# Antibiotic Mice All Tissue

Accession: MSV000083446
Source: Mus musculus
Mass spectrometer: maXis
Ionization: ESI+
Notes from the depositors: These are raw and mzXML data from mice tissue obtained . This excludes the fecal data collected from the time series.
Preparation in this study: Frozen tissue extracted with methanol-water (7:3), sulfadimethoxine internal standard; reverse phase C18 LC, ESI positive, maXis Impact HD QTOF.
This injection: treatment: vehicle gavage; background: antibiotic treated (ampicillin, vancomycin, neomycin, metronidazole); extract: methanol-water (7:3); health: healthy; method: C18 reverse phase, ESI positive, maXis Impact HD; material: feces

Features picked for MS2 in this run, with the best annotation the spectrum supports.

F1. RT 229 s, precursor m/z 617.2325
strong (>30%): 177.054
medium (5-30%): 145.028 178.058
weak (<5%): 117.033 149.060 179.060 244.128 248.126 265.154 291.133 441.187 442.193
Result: Level 3: related to the [M+H]+ ion of Diferuloyl putrescine, COc1cc(C=CC(=O)NCCCCNC(=O)C=Cc2ccc(O)c(OC)c2)ccc1O, with +C6H8O6 (+176.0321 Da). So [M+H]+ of C30H36N2O12. Treat the relationship as a lead only.
Peaks: m/z 441.187 C20H29N2O9+ | m/z 265.154 C14H21N2O3+ | m/z 177.054 C10H9O3+ | m/z 149.060 C9H9O2+ | m/z 145.028 C9H5O2+ | m/z 117.033 C8H5O+

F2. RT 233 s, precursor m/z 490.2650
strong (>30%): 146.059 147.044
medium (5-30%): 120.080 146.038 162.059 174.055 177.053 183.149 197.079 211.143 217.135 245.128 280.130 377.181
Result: Ion C24H36N5O6+, likely [M+H]+ of C24H35N5O6; structure open.
Peaks: m/z 377.181 C18H25N4O5+ | m/z 280.130 C13H18N3O4+ | m/z 245.128 C14H17N2O2+ | m/z 211.143 C9H17N5O+• | m/z 183.149 C10H19N2O+ | m/z 177.053 C8H7N3O2+• | m/z 174.055 C10H8NO2+ | m/z 147.044 C9H7O2+ | m/z 146.059 C9H8NO+ | m/z 120.080 C8H10N+

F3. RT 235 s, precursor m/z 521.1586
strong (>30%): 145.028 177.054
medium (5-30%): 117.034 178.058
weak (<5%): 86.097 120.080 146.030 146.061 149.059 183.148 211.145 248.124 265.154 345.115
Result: Composition C24H29N2O9S+; not identified further. Class: Cinnamic acids and derivatives.
Peaks: m/z 177.054 C10H9O3+ | m/z 145.028 C9H5O2+

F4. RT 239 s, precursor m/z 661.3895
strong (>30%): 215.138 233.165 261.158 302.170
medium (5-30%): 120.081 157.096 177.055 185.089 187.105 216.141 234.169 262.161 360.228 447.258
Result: Ion C33H53N6O8+, likely [M+H]+ of C33H52N6O8; structure open. Class: Polypeptides.
Peaks: m/z 447.258 C23H35N4O5+ | m/z 360.228 C20H30N3O3+ | m/z 233.165 C14H21N2O+ | m/z 177.055 C10H9O3+ | m/z 120.081 C8H10N+
Structure candidates for C33H52N6O8 [M+H]+, most likely first: CC(C)CC(NC(=O)C(N)Cc1ccccc1)C(=O)NC(C(=O)NC(CO)C(=O)N1CCCC1C(=O)NC(C(=O)O)C(C)C)C(C)C (in silico) 9% | CCC(C)C(NC(=O)C(N)Cc1ccccc1)C(=O)NC(C(=O)NC(CO)C(=O)N1CCCC1C(=O)NC(C(=O)O)C(C)C)C(C)C (in silico) 5% | other 86%

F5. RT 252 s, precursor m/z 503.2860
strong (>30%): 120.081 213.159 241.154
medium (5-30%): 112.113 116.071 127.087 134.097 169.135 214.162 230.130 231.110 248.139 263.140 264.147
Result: Ion C26H39N4O6+, likely [M+H]+ of C26H38N4O6; structure open.
Peaks: m/z 248.139 C13H18N3O2+ | m/z 241.154 C12H21N2O3+ | m/z 230.130 C15H18O2+• | m/z 213.159 C11H21N2O2+ | m/z 134.097 C9H12N+ | m/z 127.087 C6H11N2O+ | m/z 120.081 C8H10N+ | m/z 116.071 C5H10NO2+ | m/z 112.113 C7H14N+

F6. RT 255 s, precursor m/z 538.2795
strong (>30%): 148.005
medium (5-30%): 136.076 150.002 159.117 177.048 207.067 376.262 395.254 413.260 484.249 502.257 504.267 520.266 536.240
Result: Composition C26H45NNaO7S+; not identified further. Class: Steroids and steroid derivatives.
Peaks: m/z 159.117 C12H15+ | m/z 148.005 C2H7NNaO3S+ | m/z 136.076 C8H10NO+

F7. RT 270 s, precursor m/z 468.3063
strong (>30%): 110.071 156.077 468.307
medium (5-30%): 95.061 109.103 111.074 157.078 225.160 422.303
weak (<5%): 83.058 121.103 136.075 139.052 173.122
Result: Ion C24H42N3O6+, likely [M+H]+ of C24H41N3O6; structure open.
Peaks: m/z 468.307 C24H42N3O6+ precursor | m/z 225.160 C12H21N2O2+ | m/z 156.077 C6H10N3O2+ | m/z 110.071 C5H8N3+ | m/z 95.061 C5H7N2+

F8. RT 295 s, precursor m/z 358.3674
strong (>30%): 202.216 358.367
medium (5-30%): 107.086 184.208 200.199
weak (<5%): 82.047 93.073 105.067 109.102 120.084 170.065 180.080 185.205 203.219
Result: Composition C22H48NO2+; not identified further.
Peaks: m/z 358.367 C22H48NO2+ precursor | m/z 202.216 C12H28NO+ | m/z 109.102 C8H13+ | m/z 107.086 C8H11+

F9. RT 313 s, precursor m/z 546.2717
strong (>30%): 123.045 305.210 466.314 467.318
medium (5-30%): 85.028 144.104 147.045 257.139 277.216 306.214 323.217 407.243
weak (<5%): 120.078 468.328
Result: Ion C26H44NO9S+, likely [M+H]+ of C26H43NO9S; structure open.
Peaks: m/z 466.314 C26H44NO6+ | m/z 407.243 C23H35O6+ | m/z 305.210 C19H29O3+ | m/z 277.216 C18H29O2+ | m/z 147.045 C9H7O2+ | m/z 85.028 C4H5O2+
Structure candidates for C26H43NO9S [M+H]+, most likely first: C[N+](C)(C)CC(CC(=O)[O-])OC(=O)CCCCCCCCCCCCc1cc(O)cc(OS(=O)(=O)O)c1 (in silico) 22% | other 78%

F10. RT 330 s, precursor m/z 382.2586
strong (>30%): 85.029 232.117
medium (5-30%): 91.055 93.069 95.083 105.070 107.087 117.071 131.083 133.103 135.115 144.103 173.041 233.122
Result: Lipid: CAR 14:3;O (C21H35NO5, [M+H]+). Only the carbons, unsaturation and extra oxygens of the chain are known.
Peaks: m/z 232.117 C10H18NO5+ | m/z 105.070 C8H9+ | m/z 93.069 C7H9+

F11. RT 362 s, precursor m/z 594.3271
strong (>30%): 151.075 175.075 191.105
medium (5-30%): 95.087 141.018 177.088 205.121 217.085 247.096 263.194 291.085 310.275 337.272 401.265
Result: Ion C31H48NO10+, likely [M+NH4]+ of C31H44O10; structure open.
Peaks: m/z 310.275 C19H36NO2+ | m/z 291.085 C15H15O6+ | m/z 247.096 C14H15O4+ | m/z 217.085 C13H13O3+ | m/z 205.121 C13H17O2+ | m/z 175.075 C11H11O2+ | m/z 151.075 C9H11O2+ | m/z 141.018 C6H5O4+

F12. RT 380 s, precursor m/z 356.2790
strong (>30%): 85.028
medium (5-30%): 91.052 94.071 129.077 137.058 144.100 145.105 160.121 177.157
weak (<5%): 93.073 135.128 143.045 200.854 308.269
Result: Composition C20H38NO4+; not identified further. Class: Fatty Acyls.
Peaks: m/z 85.028 C4H5O2+

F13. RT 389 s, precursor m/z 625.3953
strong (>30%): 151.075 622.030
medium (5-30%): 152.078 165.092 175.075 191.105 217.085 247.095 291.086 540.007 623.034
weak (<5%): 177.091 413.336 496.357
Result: Ion C34H57O10+, likely [M+H]+ of C34H56O10; structure open. Class: Prenol lipids.
Peaks: m/z 291.086 C15H15O6+ | m/z 217.085 C13H13O3+ | m/z 177.091 C11H13O2+ | m/z 175.075 C11H11O2+ | m/z 165.092 C10H13O2+ | m/z 151.075 C9H11O2+

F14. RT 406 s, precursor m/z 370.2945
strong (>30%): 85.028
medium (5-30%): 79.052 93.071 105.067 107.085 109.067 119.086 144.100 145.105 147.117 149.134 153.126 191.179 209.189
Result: acylcarnitine; CAR 14:1; C21H39NO4; [M+H]+.
Peaks: m/z 191.179 C14H23+ | m/z 153.126 C10H17O+ | m/z 147.117 C11H15+ | m/z 119.086 C9H11+ | m/z 107.085 C8H11+ | m/z 85.028 C4H5O2+

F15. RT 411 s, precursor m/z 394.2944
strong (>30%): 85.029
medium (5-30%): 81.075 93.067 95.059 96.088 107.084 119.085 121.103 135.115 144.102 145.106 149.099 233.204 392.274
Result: Composition C23H40NO4+; not identified further. Class: Fatty Acyls.
Peaks: m/z 144.102 C7H14NO2+ | m/z 119.085 C9H11+ | m/z 85.029 C4H5O2+

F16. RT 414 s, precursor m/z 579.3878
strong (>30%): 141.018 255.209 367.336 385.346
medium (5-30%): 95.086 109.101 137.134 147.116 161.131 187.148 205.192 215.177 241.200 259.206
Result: Composition C33H55O8+; not identified further. Class: Steroids and steroid derivatives.
Peaks: m/z 385.346 C27H45O+ | m/z 367.336 C27H43+ | m/z 259.206 C18H27O+ | m/z 187.148 C14H19+ | m/z 147.116 C11H15+ | m/z 141.018 C6H5O4+ | m/z 109.101 C8H13+ | m/z 95.086 C7H11+

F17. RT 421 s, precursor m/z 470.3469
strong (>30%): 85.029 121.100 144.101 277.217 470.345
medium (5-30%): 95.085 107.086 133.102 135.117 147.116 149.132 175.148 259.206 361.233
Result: CAR 19:2;O2, C26H47NO6, [M+H]+; acylcarnitine by its class-specific fragments.
Peaks: m/z 470.345 C26H48NO6+ precursor | m/z 175.148 C13H19+ | m/z 149.132 C11H17+ | m/z 147.116 C11H15+ | m/z 144.101 C7H14NO2+ | m/z 135.117 C10H15+ | m/z 121.100 C9H13+ | m/z 107.086 C8H11+ | m/z 95.085 C7H11+ | m/z 85.029 C4H5O2+

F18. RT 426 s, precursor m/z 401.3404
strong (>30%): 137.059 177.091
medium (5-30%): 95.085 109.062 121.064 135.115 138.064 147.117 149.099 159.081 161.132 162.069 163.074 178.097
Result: Ion C27H45O2+, likely [M+H]+ of C27H44O2; structure open. Class: Prenol lipids.
Peaks: m/z 177.091 C11H13O2+ | m/z 161.132 C12H17+ | m/z 159.081 C11H11O+ | m/z 147.117 C11H15+ | m/z 137.059 C8H9O2+ | m/z 121.064 C8H9O+ | m/z 95.085 C7H11+
Structure candidates for C27H44O2 [M+H]+, most likely first: CC(=CCCC(C)CCCC1(C)CCc2cc(O)cc(C)c2O1)CCCC(C)C 23% | CC(=CCCC1(C)CCc2cc(O)cc(C)c2O1)CCCC(C)CCCC(C)C 17% | Cc1cc(O)cc2c1OC(C)(C=CCC(C)CCCC(C)CCCC(C)C)CC2 12% | CC(C)=CCCC(C)CCCC(C)CCCC1(C)CCc2cc(O)cc(C)c2O1 6% | other 42%

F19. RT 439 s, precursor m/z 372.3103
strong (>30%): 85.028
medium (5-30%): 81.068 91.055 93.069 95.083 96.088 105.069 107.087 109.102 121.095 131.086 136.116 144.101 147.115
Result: Composition C21H42NO4+; not identified further. Class: Fatty Acyls.
Peaks: m/z 144.101 C7H14NO2+ | m/z 131.086 C10H11+ | m/z 109.102 C8H13+ | m/z 105.069 C8H9+ | m/z 93.069 C7H9+ | m/z 91.055 C7H7+ | m/z 85.028 C4H5O2+

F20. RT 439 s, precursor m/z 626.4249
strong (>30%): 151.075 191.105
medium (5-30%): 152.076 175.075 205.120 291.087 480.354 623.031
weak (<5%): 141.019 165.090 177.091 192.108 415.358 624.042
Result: Ion C34H60NO9+, likely [M+NH4]+ of C34H56O9; structure open. Class: Prenol lipids.
Peaks: m/z 480.354 C24H50NO8+ | m/z 415.358 C28H47O2+ | m/z 291.087 C15H15O6+ | m/z 177.091 C11H13O2+ | m/z 175.075 C11H11O2+ | m/z 151.075 C9H11O2+ | m/z 141.019 C6H5O4+

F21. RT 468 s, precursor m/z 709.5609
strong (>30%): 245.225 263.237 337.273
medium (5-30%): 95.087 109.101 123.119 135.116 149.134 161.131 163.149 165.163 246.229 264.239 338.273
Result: Composition C42H77O8+; not identified further.
Peaks: m/z 337.273 C21H37O3+ | m/z 263.237 C18H31O+ | m/z 245.225 C18H29+ | m/z 165.163 C12H21+ | m/z 163.149 C12H19+ | m/z 135.116 C10H15+ | m/z 109.101 C8H13+

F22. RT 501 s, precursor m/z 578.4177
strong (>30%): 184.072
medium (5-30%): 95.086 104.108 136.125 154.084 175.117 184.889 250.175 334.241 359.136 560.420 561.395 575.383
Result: LPC 22:1, C30H60NO7P, [M+H]+; lysophosphatidylcholine by its class-specific fragments. The chain is known only by its carbons and double bonds.
Peaks: m/z 184.072 C5H15NO4P+ | m/z 95.086 C7H11+

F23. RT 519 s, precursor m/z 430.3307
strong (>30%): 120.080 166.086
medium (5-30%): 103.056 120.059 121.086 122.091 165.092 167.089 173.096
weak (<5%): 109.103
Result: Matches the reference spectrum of FA 18:1 amide of phenylalanine: C27H43NO3, ion [M+H]+. The chain is known only by its carbons and double bonds. Belongs to N-acyl amide.
Peaks: m/z 166.086 C9H12NO2+ | m/z 121.086 C5H13O3+ | m/z 120.080 C8H10N+

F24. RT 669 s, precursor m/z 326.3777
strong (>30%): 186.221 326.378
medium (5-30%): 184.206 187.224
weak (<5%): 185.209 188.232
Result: Composition C22H48N+; not identified further. Class: Organonitrogen compounds.
Peaks: m/z 326.378 C22H48N+ precursor | m/z 186.221 C12H28N+ | m/z 184.206 C12H26N+

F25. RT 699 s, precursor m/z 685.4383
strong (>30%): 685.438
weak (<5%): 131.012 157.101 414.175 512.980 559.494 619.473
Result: Unknown.

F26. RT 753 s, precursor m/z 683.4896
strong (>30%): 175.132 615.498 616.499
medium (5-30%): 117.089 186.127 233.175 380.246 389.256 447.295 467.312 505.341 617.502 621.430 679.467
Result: Unknown.

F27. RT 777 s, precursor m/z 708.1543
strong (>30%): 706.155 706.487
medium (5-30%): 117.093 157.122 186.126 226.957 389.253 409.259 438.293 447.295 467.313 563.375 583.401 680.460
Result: Unassigned.

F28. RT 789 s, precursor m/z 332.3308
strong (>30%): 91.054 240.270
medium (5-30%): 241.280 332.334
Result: [M]+ of C23H42N: Benzyl-dimethyl-tetradecylammonium, CCCCCCCCCCCCCC[N+](C)(C)Cc1ccccc1, or an isomer much like it. Class: Benzene and substituted derivatives.
Peaks: m/z 332.334 C23H42N+ precursor | m/z 91.054 C7H7+
Structure candidates for C23H42N [M]+, most likely first: Benzyl-dimethyl-tetradecylammonium, CCCCCCCCCCCCCC[N+](C)(C)Cc1ccccc1 97% | other 3%
